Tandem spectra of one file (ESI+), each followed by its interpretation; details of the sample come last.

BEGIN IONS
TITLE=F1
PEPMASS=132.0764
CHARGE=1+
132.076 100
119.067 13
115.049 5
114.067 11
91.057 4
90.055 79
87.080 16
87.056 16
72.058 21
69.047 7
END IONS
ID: Level 2: Creatine | C4H9N3O2 | [M+H]+ | OC(=O)CN(C)C(=N)N. Eluted at 0.3 min.
Peak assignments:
  87.056 = C3H7N2O+
  90.055 = C3H8NO2+
  114.067 = C4H8N3O+
  132.076 = C4H10N3O2+ precursor

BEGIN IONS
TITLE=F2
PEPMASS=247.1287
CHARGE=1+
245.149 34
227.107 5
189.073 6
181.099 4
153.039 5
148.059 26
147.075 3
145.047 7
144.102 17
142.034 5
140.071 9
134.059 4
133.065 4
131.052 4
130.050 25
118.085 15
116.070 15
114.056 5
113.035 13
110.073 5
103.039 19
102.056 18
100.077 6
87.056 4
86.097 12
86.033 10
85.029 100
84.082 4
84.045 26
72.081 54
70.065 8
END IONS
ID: Likely formula C10H18N2O5 ([M+H]+, ion C10H19N2O5+). Estimated probability 0.93. Eluted at 0.3 min.
Peak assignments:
  70.065 = C4H8N+
  72.081 = C4H10N+
  84.045 = C4H6NO+
  85.029 = C4H5O2+
  86.097 = C5H12N+
  100.077 = C5H10NO+
  102.056 = C4H8NO2+
  103.039 = C4H7O3+
  113.035 = C4H5N2O2+
  114.056 = C5H8NO2+
  116.070 = C5H10NO2+
  130.050 = C5H8NO3+
  133.065 = C9H9O+
  140.071 = C7H10NO2+
  144.102 = C7H14NO2+
  148.059 = C5H10NO4+

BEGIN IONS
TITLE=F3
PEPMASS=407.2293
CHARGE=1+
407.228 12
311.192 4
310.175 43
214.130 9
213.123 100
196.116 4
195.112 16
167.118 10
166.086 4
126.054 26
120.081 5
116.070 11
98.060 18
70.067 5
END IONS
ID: Likely formula C20H30N4O5 ([M+H]+, ion C20H31N4O5+). Estimated probability 0.99. Eluted at 0.5 min.
Peak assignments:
  98.060 = C5H8NO+
  116.070 = C5H10NO2+
  120.081 = C8H10N+
  126.054 = C6H8NO2+
  166.086 = C9H12NO2+
  167.118 = C9H15N2O+
  195.112 = C10H15N2O2+
  213.123 = C10H17N2O3+
  310.175 = C15H24N3O4+
  407.228 = C20H31N4O5+ precursor
Chance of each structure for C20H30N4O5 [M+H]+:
  O=C(O)C1CCCN1C(=O)C1CCCN1C(=O)C1CCCN1C(=O)C1CCCN1 (in silico), p=22%
  O=C(OC(=O)C1CCCN1C(=O)C1CCCN1)C1CCCN1C(=O)C1CCCN1, p=4%
  something else, p=74%

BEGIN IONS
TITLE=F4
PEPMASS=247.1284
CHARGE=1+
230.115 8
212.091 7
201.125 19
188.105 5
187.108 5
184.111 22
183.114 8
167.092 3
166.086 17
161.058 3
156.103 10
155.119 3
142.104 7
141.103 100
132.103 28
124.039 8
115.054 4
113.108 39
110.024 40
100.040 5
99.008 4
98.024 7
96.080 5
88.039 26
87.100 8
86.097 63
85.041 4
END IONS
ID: C10H18N2O5, [M+H]+: aspartylleucine or an isomer (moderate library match). CC(C)CC(NC(=O)C(N)CC(=O)O)C(=O)O. Eluted at 0.7 min.
Peak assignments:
  85.041 = C3H5N2O+
  86.097 = C5H12N+
  88.039 = C3H6NO2+
  98.024 = C4H4NO2+
  110.024 = C5H4NO2+
  113.108 = C6H13N2+
  115.054 = C9H7+
  124.039 = C6H6NO2+
  132.103 = C6H14NO2+
  141.103 = C7H13N2O+
  155.119 = C8H15N2O+
  156.103 = C8H14NO2+
  166.086 = C9H12NO2+
  183.114 = C9H15N2O2+
  187.108 = C8H15N2O3+
  212.091 = C10H14NO4+

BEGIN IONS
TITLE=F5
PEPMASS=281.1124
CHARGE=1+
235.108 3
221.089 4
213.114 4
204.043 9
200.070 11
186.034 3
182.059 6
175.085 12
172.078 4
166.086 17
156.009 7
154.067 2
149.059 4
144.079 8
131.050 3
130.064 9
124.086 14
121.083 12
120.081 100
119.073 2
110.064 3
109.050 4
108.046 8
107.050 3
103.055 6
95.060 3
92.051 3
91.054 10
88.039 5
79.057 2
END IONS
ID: Tentative: Asp-Phe (C13H16N2O5, [M+H]+), NC(CC(=O)O)C(O)=NC(Cc1ccccc1)C(=O)O, or a close isomer. Eluted at 1.0 min.
Peak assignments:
  88.039 = C3H6NO2+
  91.054 = C7H7+
  103.055 = C8H7+
  120.081 = C8H10N+
  131.050 = C9H7O+
  149.059 = C9H9O2+
  166.086 = C9H12NO2+
  175.085 = C10H11N2O+
  182.059 = C12H8NO+
  200.070 = C12H10NO2+
  235.108 = C12H15N2O3+

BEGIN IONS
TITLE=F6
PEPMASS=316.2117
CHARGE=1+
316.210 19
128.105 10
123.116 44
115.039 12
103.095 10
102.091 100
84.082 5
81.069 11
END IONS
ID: Likely formula C16H29NO5 ([M+H]+, ion C16H30NO5+). Estimated probability 0.91. Eluted at 2.6 min.
Peak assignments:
  81.069 = C6H9+
  102.091 = C5H12NO+
  115.039 = C5H7O3+
  316.210 = C16H30NO5+ precursor
Chance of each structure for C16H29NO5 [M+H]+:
  COC(=O)CCC(=O)OCCN1C(C)(C)CC(O)CC1(C)C, p=11%
  CC1(C)CC(OC(=O)CCCC(=O)O)CC(C)(C)N1CCO (in silico), p=3%
  COC(=O)CCC(=O)OC1CC(C)(C)N(CCO)C(C)(C)C1 (in silico), p=3%
  something else, p=83%

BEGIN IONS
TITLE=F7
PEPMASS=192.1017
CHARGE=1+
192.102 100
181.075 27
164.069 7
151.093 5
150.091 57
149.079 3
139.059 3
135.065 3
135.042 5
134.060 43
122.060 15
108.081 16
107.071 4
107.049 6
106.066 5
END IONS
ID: The ion is C11H14NO2+. Class: Pyridines and derivatives. Estimated probability 1.00. Eluted at 2.7 min.
Peak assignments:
  106.066 = C7H8N+
  107.049 = C7H7O+
  108.081 = C7H10N+
  122.060 = C7H8NO+
  134.060 = C8H8NO+
  150.091 = C9H12NO+
  192.102 = C11H14NO2+ precursor

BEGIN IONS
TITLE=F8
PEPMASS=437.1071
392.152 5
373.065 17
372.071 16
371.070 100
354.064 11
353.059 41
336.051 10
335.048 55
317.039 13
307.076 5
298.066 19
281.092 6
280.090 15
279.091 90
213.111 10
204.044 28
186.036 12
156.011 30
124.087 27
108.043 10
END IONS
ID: No confident match or formula. Eluted at 2.9 min.

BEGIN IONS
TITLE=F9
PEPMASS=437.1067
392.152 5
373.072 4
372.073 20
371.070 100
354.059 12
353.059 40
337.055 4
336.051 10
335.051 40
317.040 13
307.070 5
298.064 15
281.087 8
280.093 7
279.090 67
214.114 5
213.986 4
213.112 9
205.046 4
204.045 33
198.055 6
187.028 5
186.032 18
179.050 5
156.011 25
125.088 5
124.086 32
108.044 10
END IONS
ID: No annotation. Eluted at 2.9 min.

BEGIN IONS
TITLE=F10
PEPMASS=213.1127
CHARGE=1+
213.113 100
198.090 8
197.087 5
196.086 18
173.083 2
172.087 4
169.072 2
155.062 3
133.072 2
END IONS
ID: Likely formula C12H12N4 ([M+H]+, ion C12H13N4+). Estimated probability 0.97. Eluted at 2.9 min.
Peak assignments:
  172.087 = C10H10N3+
  173.083 = C9H9N4+
  196.086 = C12H10N3+
  198.090 = C11H10N4+•
  213.113 = C12H13N4+ precursor
Chance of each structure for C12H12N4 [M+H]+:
  Cc1cc2ncccc2c2nc(N)n(C)c12, p=46%
  something else, p=54%

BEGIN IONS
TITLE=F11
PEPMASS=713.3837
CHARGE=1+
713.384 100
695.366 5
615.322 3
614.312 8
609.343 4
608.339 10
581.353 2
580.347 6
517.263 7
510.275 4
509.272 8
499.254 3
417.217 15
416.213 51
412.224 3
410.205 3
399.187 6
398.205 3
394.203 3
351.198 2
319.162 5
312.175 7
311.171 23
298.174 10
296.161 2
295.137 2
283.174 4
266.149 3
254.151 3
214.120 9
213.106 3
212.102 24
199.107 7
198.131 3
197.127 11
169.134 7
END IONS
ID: Likely formula C31H52N8O11 ([M+H]+, ion C31H53N8O11+). Class: Peptidomimetics. Estimated probability 0.91. Eluted at 3.1 min.
Peak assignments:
  169.134 = C9H17N2O+
  199.107 = C9H15N2O3+
  212.102 = C9H14N3O3+
  266.149 = C13H20N3O3+
  295.137 = C8H19N6O6+
  351.198 = C12H27N6O6+
  394.203 = C13H28N7O7+
  412.224 = C23H30N3O4+
  510.275 = C20H40N5O10+
  608.339 = C28H46N7O8+
  614.312 = C26H44N7O10+
  713.384 = C31H53N8O11+ precursor
Chance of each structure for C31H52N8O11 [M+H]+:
  CC(C)C(N)C(=O)N1CCCC1C(=O)NC(C(=O)N1CCCC1C(=O)NC(CC(N)=O)C(=O)NC(C(=O)NC(CO)C(=O)O)C(C)C)C(C)O (in silico), p=15%
  something else, p=85%

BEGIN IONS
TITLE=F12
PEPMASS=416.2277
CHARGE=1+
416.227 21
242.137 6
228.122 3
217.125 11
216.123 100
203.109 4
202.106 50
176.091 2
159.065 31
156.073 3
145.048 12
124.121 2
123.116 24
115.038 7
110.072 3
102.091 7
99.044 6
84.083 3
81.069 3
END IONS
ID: Likely formula C20H33NO8 ([M+H]+, ion C20H34NO8+). Estimated probability 0.98. Eluted at 3.4 min.
Peak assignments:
  99.044 = C5H7O2+
  102.091 = C5H12NO+
  115.038 = C5H7O3+
  123.116 = C9H15+
  159.065 = C7H11O4+
  202.106 = C9H16NO4+
  216.123 = C10H18NO4+
  242.137 = C12H20NO4+
  416.227 = C20H34NO8+ precursor
Chance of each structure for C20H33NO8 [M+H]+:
  COC(=O)CCC(=O)OCCN1C(C)(C)CC(OC(=O)CCC(=O)O)CC1(C)C (in silico), p=17%
  something else, p=83%

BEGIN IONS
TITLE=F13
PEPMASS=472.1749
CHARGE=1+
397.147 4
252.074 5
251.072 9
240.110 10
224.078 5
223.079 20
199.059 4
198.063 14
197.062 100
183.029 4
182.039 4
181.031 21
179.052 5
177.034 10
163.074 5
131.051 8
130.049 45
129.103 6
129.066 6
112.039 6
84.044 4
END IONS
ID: Likely formula C20H29N3O8S ([M+H]+, ion C20H30N3O8S+). Class: Carboxylic acids and derivatives. Estimated probability 0.94. Eluted at 3.7 min.
Peak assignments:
  112.039 = C5H6NO2+
  129.066 = C5H9N2O2+
  129.103 = C6H13N2O+
  130.049 = C5H8NO3+
  179.052 = C10H11OS+
  181.031 = C9H9O2S+
  197.062 = C10H13O2S+
  223.079 = C12H15O2S+
  240.110 = C8H18NO7+
Chance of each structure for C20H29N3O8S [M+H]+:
  CC(C)(C)c1cc(O)c(SCC(NC(=O)CCC(N)C(=O)O)C(=O)NCC(=O)O)cc1O, p=11%
  something else, p=89%

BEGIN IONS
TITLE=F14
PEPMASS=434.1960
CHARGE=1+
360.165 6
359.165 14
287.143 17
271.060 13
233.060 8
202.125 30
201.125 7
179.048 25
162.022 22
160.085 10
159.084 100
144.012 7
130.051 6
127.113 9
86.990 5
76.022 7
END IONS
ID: Likely formula C18H31N3O7S ([M+H]+, ion C18H32N3O7S+). Class: Carboxylic acids and derivatives. Estimated probability 0.96. Eluted at 4.0 min.
Peak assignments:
  76.022 = C2H6NS+
  86.990 = C3H3OS+
  130.051 = C5H8NO3+
  144.012 = C5H6NO2S+
  159.084 = C8H15OS+
  162.022 = C5H8NO3S+
  202.125 = C10H20NOS+
  271.060 = C7H15N2O7S+
  287.143 = C13H23N2O3S+
  359.165 = C16H27N2O5S+
Chance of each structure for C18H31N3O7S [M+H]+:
  CCCCCC(=O)CCSCC(NC(=O)CCC(N)C(=O)O)C(=O)NCC(=O)O (in silico), p=21%
  something else, p=79%

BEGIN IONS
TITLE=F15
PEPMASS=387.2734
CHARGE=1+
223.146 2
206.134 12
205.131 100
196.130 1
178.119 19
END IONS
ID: The ion is C20H36N4NaO2+. Estimated probability 0.98. Eluted at 4.1 min.
Peak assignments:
  205.131 = C10H18N2NaO+

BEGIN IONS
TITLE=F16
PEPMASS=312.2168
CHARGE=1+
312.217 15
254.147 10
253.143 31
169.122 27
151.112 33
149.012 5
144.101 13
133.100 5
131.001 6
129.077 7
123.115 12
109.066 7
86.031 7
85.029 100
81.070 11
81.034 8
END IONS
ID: [M+H]+ of CAR 10:2, C17H29NO4 (rule-based lipid annotation). Eluted at 5.0 min.
Peak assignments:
  81.034 = C5H5O+
  81.070 = C6H9+
  85.029 = C4H5O2+
  109.066 = C7H9O+
  144.101 = C7H14NO2+
  151.112 = C10H15O+
  169.122 = C10H17O2+
  253.143 = C14H21O4+
  312.217 = C17H30NO4+ precursor

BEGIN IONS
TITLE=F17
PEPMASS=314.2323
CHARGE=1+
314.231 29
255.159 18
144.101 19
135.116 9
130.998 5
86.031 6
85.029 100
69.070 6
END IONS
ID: Lipid: CAR 10:1 (C17H31NO4, [M+H]+). Eluted at 5.1 min.
Peak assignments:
  69.070 = C5H9+
  85.029 = C4H5O2+
  135.116 = C10H15+
  255.159 = C14H23O4+
  314.231 = C17H32NO4+ precursor

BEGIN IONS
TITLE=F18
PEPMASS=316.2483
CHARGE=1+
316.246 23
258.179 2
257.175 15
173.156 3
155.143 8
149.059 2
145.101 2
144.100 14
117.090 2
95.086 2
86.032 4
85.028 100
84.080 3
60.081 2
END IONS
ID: C17H33NO4, seen as [M+H]+: CAR 10:0. Eluted at 5.4 min.
Peak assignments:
  60.081 = C3H10N+
  85.028 = C4H5O2+
  95.086 = C7H11+
  155.143 = C10H19O+
  257.175 = C14H25O4+
  316.246 = C17H34NO4+ precursor

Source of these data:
Source given for the study: food metagenome
Instrument: maXis
Run details: material: bovine Marchigiana; method: C18 reverse phase UHPLC, maXis Impact HD, ESI positive, LC-MS/MS; extract: ethanol-water (19:1)
Project: GFOP - Food - Italy - Italy plate1
Accession: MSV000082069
